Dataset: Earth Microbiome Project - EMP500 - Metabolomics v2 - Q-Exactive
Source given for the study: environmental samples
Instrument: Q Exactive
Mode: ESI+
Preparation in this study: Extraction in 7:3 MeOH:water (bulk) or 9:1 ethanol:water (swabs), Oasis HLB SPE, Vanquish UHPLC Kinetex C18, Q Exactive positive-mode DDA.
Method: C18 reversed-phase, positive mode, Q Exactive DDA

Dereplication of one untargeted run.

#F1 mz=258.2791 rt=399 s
>40%: 57.070 [C4H9+]; 258.279 [C16H36NO+ (precursor)]
10-40%: 71.086 [C5H11+]; 85.101 [C6H13+]
<10%: 55.055 [C4H7+]; 83.086 [C6H11+]; 89.912; 91.054; 97.101 [C7H13+]; 109.133
-> Ion formula C16H36NO+; adduct and structure open.

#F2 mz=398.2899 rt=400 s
>40%: 85.029 [C4H5O2+]; 277.217 [C18H29O2+]; 306.243 [C19H32NO2+ (loss of C3H8O3)]
10-40%: 76.039 [C2H6NO2+]; 119.086 [C9H11+]; 121.101 [C9H13+]; 135.117 [C10H15+]; 324.253 [C19H34NO3+ (loss of C3H6O2)]; 339.253 [C20H35O4+ (loss of C2H5NO)]; 352.249 [C20H34NO4+ (loss of C2H6O)]
-> Ion formula C22H40NO5+; adduct and structure open.

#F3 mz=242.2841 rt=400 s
>40%: 57.070 [C4H9+]; 242.284 [C16H36N+ (precursor)]
10-40%: 71.086 [C5H11+]; 85.101 [C6H13+]
<10%: 64.039; 188.000; 223.257
-> Ion formula C16H36N+; adduct and structure open. Class: Organonitrogen compounds.

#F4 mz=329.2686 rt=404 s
>40%: 57.034 [C3H5O+]; 117.055 [C5H9O3+]
10-40%: 61.029 [C2H5O2+]
<10%: 58.080; 69.070 [C5H9+]; 81.070 [C6H9+]; 83.086 [C6H11+]; 88.919; 135.117 [C10H15+]; 201.231
-> C19H37O4+; most likely C19H36O4 as [M+H]+. No structure assigned.

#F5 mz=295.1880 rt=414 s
>40%: 295.188 [C15H28NaO4+ (precursor)]
10-40%: 69.070 [C5H9+]; 81.070 [C6H9+]; 93.070 [C7H9+]; 95.086 [C7H11+]
<10%: 83.085 [C6H11+]; 109.101 [C8H13+]; 121.101 [C9H13+]; 133.101 [C10H13+]; 135.117 [C10H15+]
-> Ion formula C15H28NaO4+; adduct and structure open. This ion alone may not settle the call.

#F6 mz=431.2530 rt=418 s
>40%: 431.253 [C20H41NaO6P+ (precursor)]
10-40%: 205.024 [C5H11NaO5P+]; 323.255 [C18H36NaO3+]
<10%: 74.024; 97.026 [C3H6NaO2+]; 148.997 [C2H7NaO4P+]; 166.053; 176.993; 367.303; 385.211 [C18H35NaO5P+ (loss of C2H6O)]
-> C20H41NaO6P+; most likely C20H41O6P as [M+Na]+. No structure assigned.

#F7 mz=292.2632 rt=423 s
>40%: 292.263 [C19H34NO+ (precursor)]
10-40%: 110.060 [C6H8NO+]; 264.268 [C18H34N+ (loss of CO)]
<10%: 69.070 [C5H9+]; 81.070 [C6H9+]; 93.070 [C7H9+]; 95.086 [C7H11+]; 96.044 [C5H6NO+]; 98.060 [C5H8NO+]; 262.137
-> Ion formula C19H34NO+; adduct and structure open.

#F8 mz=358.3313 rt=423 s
>40%: 90.055 [C3H8NO2+]
10-40%: 67.055 [C5H7+]; 81.070 [C6H9+]; 83.086 [C6H11+]; 95.086 [C7H11+]; 97.101 [C7H13+]; 107.086 [C8H11+]; 109.101 [C8H13+]; 121.101 [C9H13+]; 135.117 [C10H15+]
-> Ion formula C21H44NO3+; adduct and structure open.

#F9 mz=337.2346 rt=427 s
>40%: 337.234 [C18H34NaO4+ (precursor)]
10-40%: 81.070 [C6H9+]; 95.085 [C7H11+]
<10%: 55.055 [C4H7+]; 67.054 [C5H7+]; 69.070 [C5H9+]; 83.086 [C6H11+]; 93.070 [C7H9+]; 97.101 [C7H13+]; 109.101 [C8H13+]
-> Best ion formula, uncertain: C18H34NaO4+.

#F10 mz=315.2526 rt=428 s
>40%: 57.034 [C3H5O+]; 69.070 [C5H9+]; 75.044; 81.070 [C6H9+]; 83.086 [C6H11+]; 97.101 [C7H13+]
10-40%: 57.070 [C4H9+]; 95.085 [C7H11+]; 109.101 [C8H13+]; 135.117 [C10H15+]
-> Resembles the [M+H]+ spectrum of MG 18:1 (m/z 357.2999); the precursor differs by -C3H6. 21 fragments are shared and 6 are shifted. So [M+H]+ of C18H34O4. Likely change: C3H6 fewer (shorter chain). The formula is firmer than the structure.

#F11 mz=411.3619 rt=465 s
>40%: 95.085 [C7H11+]; 109.101 [C8H13+]; 163.148 [C12H19+]; 411.364 [C29H47O+ (precursor)]
10-40%: 81.070 [C6H9+]; 107.085 [C8H11+]; 121.101 [C9H13+]; 149.132 [C11H17+]; 189.164 [C14H21+]; 203.179 [C15H23+]
-> Level 3: related to the [M+H-H2O]+ ion of 24(S)-hydroxycholesterol, CC(C)C(O)CCC(C)C1CCC2C3CC=C4CC(O)CCC4(C)C3CCC12C, with +C2H2 (+26.0157 Da). 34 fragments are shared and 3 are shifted. That gives C29H47O+. Likely change: C2H2 more (two carbons and a double bond). The link is tentative.

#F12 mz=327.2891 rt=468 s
>40%: 69.070; 81.070 [C6H9+]; 83.086 [C6H11+]; 95.085 [C7H11+]; 97.101 [C7H13+]; 109.101 [C8H13+]; 263.237 [C18H31O+ (loss of C2H8O2)]
10-40%: 55.055; 111.117 [C8H15+]; 245.226 [C18H29+ (loss of C2H10O3)]
-> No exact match. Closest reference: FA 18:2 ethyl ester ([M+H]+ 309.2788), shifted by +18.0106 (+H2O). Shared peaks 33, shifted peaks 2. Ion formula C20H39O3+. Probably water added: a hydrated form, or a less dehydrated ion of the same compound; the site is not known. The scaffold is a hypothesis.

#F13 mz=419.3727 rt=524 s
>40%: 89.060
10-40%: 57.070 [C4H9+]; 71.086 [C5H11+]; 85.101 [C6H13+]; 133.086; 195.122 [C8H19O5+]
<10%: 83.086 [C6H11+]; 119.084; 177.112; 390.441
-> C24H51O5+; most likely C24H50O5 as [M+H]+. No structure assigned. Class: Organooxygen compounds.
Ranked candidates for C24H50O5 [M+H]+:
- 2-[2-[2-(2-hexadecoxyethoxy)ethoxy]ethoxy]ethanol, CCCCCCCCCCCCCCCCOCCOCCOCCOCCO: 0.49
- not listed: 0.51

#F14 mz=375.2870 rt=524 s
>40%: 71.086 [C5H11+]; 89.060; 375.286 [C22H40NaO3+ (precursor)]
10-40%: 57.070 [C4H9+]; 85.101 [C6H13+]; 133.086; 151.096
<10%: 107.070 [C4H11O3+]; 125.932; 301.861
-> Ion formula C22H40NaO3+; adduct and structure open. This ion alone may not settle the call.

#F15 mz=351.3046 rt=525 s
>40%: 351.304 [C26H39+ (precursor)]
10-40%: 81.070 [C6H9+]; 95.085 [C7H11+]; 109.101 [C8H13+]; 187.148 [C14H19+]; 201.164 [C15H21+]
<10%: 135.117 [C10H15+]; 145.101 [C11H13+]; 149.132 [C11H17+]; 173.132 [C13H17+]
-> Best ion formula, uncertain: C26H39+.

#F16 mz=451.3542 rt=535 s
>40%: 451.354 [C29H48NaO2+ (precursor)]
10-40%: 155.010; 183.042 [C10H8NaO2+]
<10%: 57.034 [C3H5O+]; 57.070 [C4H9+]; 69.070 [C5H9+]; 71.086 [C5H11+]; 83.086 [C6H11+]; 97.101 [C7H13+]; 98.984
-> Ion formula C29H48NaO2+; adduct and structure open. This ion alone may not settle the call.

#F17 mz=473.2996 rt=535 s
>40%: 473.299 [C23H47NaO6P+ (precursor)]
10-40%: 148.997 [C2H7NaO4P+]; 205.024 [C5H11NaO5P+]
<10%: 113.919; 200.951; 242.104; 365.302 [C21H42NaO3+]
-> C23H47NaO6P+; most likely C23H47O6P as [M+Na]+. No structure assigned.

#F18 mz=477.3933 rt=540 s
>40%: 57.070 [C4H9+]; 127.075 [C7H11O2+]; 139.075 [C8H11O2+]; 445.367 [C29H49O3+ (loss of CH4O)]
10-40%: 69.070 [C5H9+]; 71.086 [C5H11+]; 83.086 [C6H11+]; 85.101 [C6H13+]; 417.373 [C28H49O2+ (loss of C2H4O2)]; 477.391 [C30H53O4+ (precursor)]
-> Ion formula C30H53O4+; adduct and structure open.

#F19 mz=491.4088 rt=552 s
>40%: 127.075 [C7H11O2+]; 139.075 [C8H11O2+]
10-40%: 57.070 [C4H9+]; 71.086 [C5H11+]; 83.086 [C6H11+]; 85.101 [C6H13+]; 177.091 [C11H13O2+]; 347.329; 445.368 [C29H49O3+ (loss of C2H6O)]; 491.409 [C31H55O4+ (precursor)]
-> Ion formula C31H55O4+; adduct and structure open.

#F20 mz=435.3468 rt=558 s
>40%: 57.070 [C4H9+]; 153.055 [C8H9O3+]
10-40%: 69.070 [C5H9+]; 71.086 [C5H11+]; 83.086 [C6H11+]; 85.101 [C6H13+]; 95.086 [C7H11+]; 97.101 [C7H13+]; 125.060 [C7H9O2+]; 179.107 [C11H15O2+]
-> Ion formula C27H47O4+; adduct and structure open.
